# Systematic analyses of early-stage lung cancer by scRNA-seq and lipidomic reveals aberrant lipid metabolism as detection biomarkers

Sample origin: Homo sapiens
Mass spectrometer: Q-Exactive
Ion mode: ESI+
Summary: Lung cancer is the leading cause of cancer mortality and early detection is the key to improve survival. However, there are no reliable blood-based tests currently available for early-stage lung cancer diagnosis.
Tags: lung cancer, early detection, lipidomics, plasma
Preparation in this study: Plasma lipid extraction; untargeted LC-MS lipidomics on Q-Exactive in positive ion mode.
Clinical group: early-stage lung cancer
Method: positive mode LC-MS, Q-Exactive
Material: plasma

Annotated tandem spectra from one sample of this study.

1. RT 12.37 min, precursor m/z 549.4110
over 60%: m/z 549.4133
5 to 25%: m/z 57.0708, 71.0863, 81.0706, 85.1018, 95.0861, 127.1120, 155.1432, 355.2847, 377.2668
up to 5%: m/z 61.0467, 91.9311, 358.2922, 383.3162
Composition C31H58NaO6+; not identified further. Likely class: Glycerolipids.
Peak formulas, by exact mass: 57.0708 C4H9+; 71.0863 C5H11+; 81.0706 C6H9+; 85.1018 C6H13+; 95.0861 C7H11+; 127.1120 C8H15O+; 155.1432 C10H19O+; 377.2668 C21H38NaO4+ (C10H20O2 lost); 549.4133 precursor

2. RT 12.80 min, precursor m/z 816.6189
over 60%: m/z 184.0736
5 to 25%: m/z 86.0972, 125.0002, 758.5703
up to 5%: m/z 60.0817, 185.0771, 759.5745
No annotation.

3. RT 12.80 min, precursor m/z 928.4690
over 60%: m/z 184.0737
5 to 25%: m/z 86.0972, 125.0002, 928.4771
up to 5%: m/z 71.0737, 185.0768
No annotation.

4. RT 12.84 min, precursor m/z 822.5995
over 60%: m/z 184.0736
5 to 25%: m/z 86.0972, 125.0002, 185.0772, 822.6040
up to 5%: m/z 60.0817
Composition C45H86NNaO8P+; not identified further. Likely class: Glycerophospholipids. Another ion of the same compound would help confirm this.
Peak formulas, by exact mass: 86.0972 C5H12N+; 822.6040 precursor

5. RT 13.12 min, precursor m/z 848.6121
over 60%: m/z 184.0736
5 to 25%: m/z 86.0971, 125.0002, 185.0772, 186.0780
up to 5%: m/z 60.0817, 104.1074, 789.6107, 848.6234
Composition C49H87NO8P+; not identified further. Likely class: Glycerophospholipids.
Peak formulas, by exact mass: 86.0971 C5H12N+; 125.0002 C2H6O4P+; 848.6234 precursor

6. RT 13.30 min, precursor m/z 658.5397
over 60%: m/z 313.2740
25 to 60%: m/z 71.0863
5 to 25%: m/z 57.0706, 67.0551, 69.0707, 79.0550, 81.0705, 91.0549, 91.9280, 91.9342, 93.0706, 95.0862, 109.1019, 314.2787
Ion C41H72NO5+, likely [M+NH4]+ of C41H68O5; structure open. Likely class: Glycerolipids.
Peak formulas, by exact mass: 57.0706 C4H9+; 67.0551 C5H7+; 69.0707 C5H9+; 71.0863 C5H11+; 79.0550 C6H7+; 81.0705 C6H9+; 91.0549 C7H7+; 93.0706 C7H9+; 95.0862 C7H11+; 109.1019 C8H13+; 313.2740 C19H37O3+

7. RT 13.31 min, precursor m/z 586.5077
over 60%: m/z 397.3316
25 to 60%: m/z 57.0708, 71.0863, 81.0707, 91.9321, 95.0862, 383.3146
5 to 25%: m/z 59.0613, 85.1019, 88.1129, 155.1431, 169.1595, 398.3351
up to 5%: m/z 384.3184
Composition C34H68NO6+; not identified further. Likely class: Glycerolipids.
Peak formulas, by exact mass: 57.0708 C4H9+; 71.0863 C5H11+; 81.0707 C6H9+; 85.1019 C6H13+; 95.0862 C7H11+; 155.1431 C10H19O+; 169.1595 C11H21O+; 383.3146 C23H43O4+; 397.3316 C24H45O4+ (C10H23NO2 lost)

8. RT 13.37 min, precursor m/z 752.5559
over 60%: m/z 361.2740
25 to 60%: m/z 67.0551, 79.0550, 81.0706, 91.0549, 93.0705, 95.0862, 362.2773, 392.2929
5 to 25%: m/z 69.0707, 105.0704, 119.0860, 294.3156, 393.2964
Composition C43H79NO7P+; not identified further. Likely class: Glycerophospholipids.
Peak formulas, by exact mass: 67.0551 C5H7+; 69.0707 C5H9+; 79.0550 C6H7+; 81.0706 C6H9+; 91.0549 C7H7+; 93.0705 C7H9+; 95.0862 C7H11+; 105.0704 C8H9+; 119.0860 C9H11+; 294.3156 C20H40N+; 361.2740 C23H37O3+; 392.2929 C20H43NO4P+

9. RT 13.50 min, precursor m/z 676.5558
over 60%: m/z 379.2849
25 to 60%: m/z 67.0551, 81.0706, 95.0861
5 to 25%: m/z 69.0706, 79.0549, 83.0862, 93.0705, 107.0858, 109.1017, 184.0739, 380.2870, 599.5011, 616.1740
Ion C41H74NO6+, likely [M+NH4]+ of C41H70O6; structure open. Likely class: Glycerolipids.
Peak formulas, by exact mass: 67.0551 C5H7+; 69.0706 C5H9+; 79.0549 C6H7+; 81.0706 C6H9+; 83.0862 C6H11+; 93.0705 C7H9+; 95.0861 C7H11+; 107.0858 C8H11+; 109.1017 C8H13+; 379.2849 C23H39O4+

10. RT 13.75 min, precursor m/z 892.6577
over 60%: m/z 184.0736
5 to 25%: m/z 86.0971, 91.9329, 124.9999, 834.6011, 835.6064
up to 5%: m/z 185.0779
Unassigned.

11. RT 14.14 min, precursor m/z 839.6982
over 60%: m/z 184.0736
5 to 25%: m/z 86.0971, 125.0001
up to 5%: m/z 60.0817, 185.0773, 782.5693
[M+H]+ of SM 44:3;O2, C49H95N2O6P (rule-based lipid annotation).
Peak formulas, by exact mass: 86.0971 C5H12N+; 125.0001 C2H6O4P+

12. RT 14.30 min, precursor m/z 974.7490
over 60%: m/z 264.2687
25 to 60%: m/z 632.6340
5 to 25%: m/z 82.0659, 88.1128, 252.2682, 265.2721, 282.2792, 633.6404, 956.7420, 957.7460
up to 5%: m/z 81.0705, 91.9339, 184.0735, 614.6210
Ion C54H104NO13+, likely [M+H]+ of C54H103NO13; structure open.
Peak formulas, by exact mass: 82.0659 C5H8N+; 88.1128 C5H14N+; 252.2682 C17H34N+; 264.2687 C18H34N+; 282.2792 C18H36NO+; 632.6340 C42H82NO2+; 956.7420 C54H102NO12+ (H2O lost)

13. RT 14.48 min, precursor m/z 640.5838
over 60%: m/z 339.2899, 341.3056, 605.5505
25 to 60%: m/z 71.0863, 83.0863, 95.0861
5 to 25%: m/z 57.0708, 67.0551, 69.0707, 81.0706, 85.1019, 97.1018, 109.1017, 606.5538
Ion C39H78NO5+, likely [M+NH4]+ of C39H74O5; structure open. Likely class: Glycerolipids.
Peak formulas, by exact mass: 57.0708 C4H9+; 67.0551 C5H7+; 69.0707 C5H9+; 71.0863 C5H11+; 81.0706 C6H9+; 83.0863 C6H11+; 85.1019 C6H13+; 95.0861 C7H11+; 97.1018 C7H13+; 109.1017 C8H13+; 339.2899 C21H39O3+; 341.3056 C21H41O3+; 605.5505 C39H73O4+ (H2O + NH3 lost)

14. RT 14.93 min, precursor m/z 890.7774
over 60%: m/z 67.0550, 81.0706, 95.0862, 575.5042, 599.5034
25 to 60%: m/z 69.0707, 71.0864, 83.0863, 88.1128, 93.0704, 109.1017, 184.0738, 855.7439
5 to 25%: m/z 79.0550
Composition C55H104NO7+; not identified further.
Peak formulas, by exact mass: 67.0550 C5H7+; 69.0707 C5H9+; 71.0864 C5H11+; 79.0550 C6H7+; 81.0706 C6H9+; 83.0863 C6H11+; 93.0704 C7H9+; 95.0862 C7H11+; 109.1017 C8H13+; 575.5042 C37H67O4+; 855.7439 C55H99O6+ (H2O + NH3 lost)

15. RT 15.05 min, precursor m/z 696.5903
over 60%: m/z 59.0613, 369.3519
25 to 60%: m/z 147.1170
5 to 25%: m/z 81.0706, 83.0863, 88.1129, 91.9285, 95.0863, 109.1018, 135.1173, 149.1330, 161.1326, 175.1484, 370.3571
Composition C45H78NO4+; not identified further. Likely class: Steroids and steroid derivatives.
Peak formulas, by exact mass: 81.0706 C6H9+; 83.0863 C6H11+; 95.0863 C7H11+; 109.1018 C8H13+; 135.1173 C10H15+; 147.1170 C11H15+; 149.1330 C11H17+; 161.1326 C12H17+; 175.1484 C13H19+; 369.3519 C27H45+

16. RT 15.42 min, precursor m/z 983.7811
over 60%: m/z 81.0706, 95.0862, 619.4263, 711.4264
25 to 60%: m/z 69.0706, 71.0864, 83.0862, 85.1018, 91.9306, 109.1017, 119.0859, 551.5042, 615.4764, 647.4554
Composition C63H103N2O6+; not identified further. Another ion of the same compound would help confirm this.
Peak formulas, by exact mass: 69.0706 C5H9+; 71.0864 C5H11+; 81.0706 C6H9+; 83.0862 C6H11+; 85.1018 C6H13+; 95.0862 C7H11+; 109.1017 C8H13+; 119.0859 C9H11+; 551.5042 C35H67O4+

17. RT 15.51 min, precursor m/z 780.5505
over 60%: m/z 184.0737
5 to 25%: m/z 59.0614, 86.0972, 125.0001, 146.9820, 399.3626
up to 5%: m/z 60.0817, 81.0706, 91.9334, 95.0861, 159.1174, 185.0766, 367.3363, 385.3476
Composition C44H79NO8P+; not identified further. Likely class: Glycerophospholipids.
Peak formulas, by exact mass: 60.0817 C3H10N+; 86.0972 C5H12N+; 125.0001 C2H6O4P+; 367.3363 C27H43+; 399.3626 C28H47O+

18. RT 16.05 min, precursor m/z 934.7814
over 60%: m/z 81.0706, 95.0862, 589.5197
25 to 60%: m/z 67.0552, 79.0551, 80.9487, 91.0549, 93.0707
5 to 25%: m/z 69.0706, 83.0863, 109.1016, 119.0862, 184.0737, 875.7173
Lipid: TG 57:8 (C60H100O6, [M+NH4]+).
Peak formulas, by exact mass: 67.0552 C5H7+; 69.0706 C5H9+; 79.0551 C6H7+; 81.0706 C6H9+; 83.0863 C6H11+; 91.0549 C7H7+; 93.0707 C7H9+; 95.0862 C7H11+; 109.1016 C8H13+; 119.0862 C9H11+; 589.5197 C38H69O4+; 875.7173 C57H95O6+ (C3H9N lost)

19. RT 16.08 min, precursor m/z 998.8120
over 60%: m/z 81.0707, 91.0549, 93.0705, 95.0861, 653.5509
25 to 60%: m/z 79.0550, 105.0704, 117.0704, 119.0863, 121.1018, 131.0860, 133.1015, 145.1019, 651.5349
Composition C65H108NO6+; not identified further.
Peak formulas, by exact mass: 79.0550 C6H7+; 81.0707 C6H9+; 91.0549 C7H7+; 93.0705 C7H9+; 95.0861 C7H11+; 105.0704 C8H9+; 117.0704 C9H9+; 119.0863 C9H11+; 121.1018 C9H13+; 131.0860 C10H11+; 133.1015 C10H13+; 145.1019 C11H13+; 651.5349 C43H71O4+; 653.5509 C43H73O4+

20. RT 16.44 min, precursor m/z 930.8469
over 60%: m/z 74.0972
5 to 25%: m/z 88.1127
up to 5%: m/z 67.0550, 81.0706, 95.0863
Composition C59H112NO6+; not identified further. Likely class: Glycerolipids.

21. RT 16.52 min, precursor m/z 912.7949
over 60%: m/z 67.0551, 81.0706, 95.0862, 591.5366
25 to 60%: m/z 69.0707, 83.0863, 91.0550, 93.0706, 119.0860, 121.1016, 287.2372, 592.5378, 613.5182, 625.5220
Ion C58H106NO6+, likely [M+NH4]+ of C58H102O6; structure open. Likely class: Glycerolipids.
Peak formulas, by exact mass: 67.0551 C5H7+; 69.0707 C5H9+; 81.0706 C6H9+; 83.0863 C6H11+; 91.0550 C7H7+; 93.0706 C7H9+; 95.0862 C7H11+; 119.0860 C9H11+; 121.1016 C9H13+; 287.2372 C20H31O+; 591.5366 C38H71O4+; 613.5182 C40H69O4+; 625.5220 C41H69O4+

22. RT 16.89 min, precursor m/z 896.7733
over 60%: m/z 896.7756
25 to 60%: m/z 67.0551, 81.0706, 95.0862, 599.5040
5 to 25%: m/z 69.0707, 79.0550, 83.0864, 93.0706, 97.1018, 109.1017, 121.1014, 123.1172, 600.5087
Composition C57H102NO6+; not identified further.
Peak formulas, by exact mass: 67.0551 C5H7+; 69.0707 C5H9+; 79.0550 C6H7+; 81.0706 C6H9+; 83.0864 C6H11+; 93.0706 C7H9+; 95.0862 C7H11+; 97.1018 C7H13+; 109.1017 C8H13+; 121.1014 C9H13+; 123.1172 C9H15+; 599.5040 C39H67O4+; 896.7756 precursor

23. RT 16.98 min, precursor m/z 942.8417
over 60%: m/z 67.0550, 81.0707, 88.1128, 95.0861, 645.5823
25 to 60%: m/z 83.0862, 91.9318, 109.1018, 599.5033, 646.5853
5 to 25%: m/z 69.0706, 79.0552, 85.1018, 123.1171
Composition C60H112NO6+; not identified further. Likely class: Glycerolipids.
Peak formulas, by exact mass: 67.0550 C5H7+; 69.0706 C5H9+; 79.0552 C6H7+; 81.0707 C6H9+; 83.0862 C6H11+; 85.1018 C6H13+; 95.0861 C7H11+; 109.1018 C8H13+; 123.1171 C9H15+; 599.5033 C39H67O4+; 645.5823 C42H77O4+

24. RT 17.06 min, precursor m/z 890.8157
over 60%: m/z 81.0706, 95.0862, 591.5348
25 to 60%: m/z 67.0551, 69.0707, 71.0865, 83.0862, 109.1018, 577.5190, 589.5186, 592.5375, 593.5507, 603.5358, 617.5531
Composition C56H108NO6+; not identified further. Likely class: Glycerolipids.
Peak formulas, by exact mass: 67.0551 C5H7+; 69.0707 C5H9+; 71.0865 C5H11+; 81.0706 C6H9+; 83.0862 C6H11+; 95.0862 C7H11+; 109.1018 C8H13+; 577.5190 C37H69O4+; 589.5186 C38H69O4+; 591.5348 C38H71O4+; 593.5507 C38H73O4+; 603.5358 C39H71O4+; 617.5531 C40H73O4+

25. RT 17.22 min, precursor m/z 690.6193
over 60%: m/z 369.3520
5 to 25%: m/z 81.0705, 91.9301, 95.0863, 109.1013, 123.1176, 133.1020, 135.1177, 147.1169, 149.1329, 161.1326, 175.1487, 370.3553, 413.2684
Composition C45H81NNaO2+; not identified further. Another ion of the same compound would help confirm this.
Peak formulas, by exact mass: 81.0705 C6H9+; 95.0863 C7H11+; 109.1013 C8H13+; 123.1176 C9H15+; 133.1020 C10H13+; 135.1177 C10H15+; 147.1169 C11H15+; 149.1329 C11H17+; 161.1326 C12H17+; 175.1487 C13H19+

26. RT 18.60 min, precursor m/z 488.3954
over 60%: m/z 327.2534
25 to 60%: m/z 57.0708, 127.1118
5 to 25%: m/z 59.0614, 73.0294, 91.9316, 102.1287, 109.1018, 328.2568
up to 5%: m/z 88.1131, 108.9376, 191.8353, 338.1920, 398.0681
Composition C27H54NO6+; not identified further. Likely class: Glycerolipids.
Peak formulas, by exact mass: 57.0708 C4H9+; 73.0294 C3H5O2+; 109.1018 C8H13+; 127.1118 C8H15O+; 327.2534 C19H35O4+ (C8H19NO2 lost)
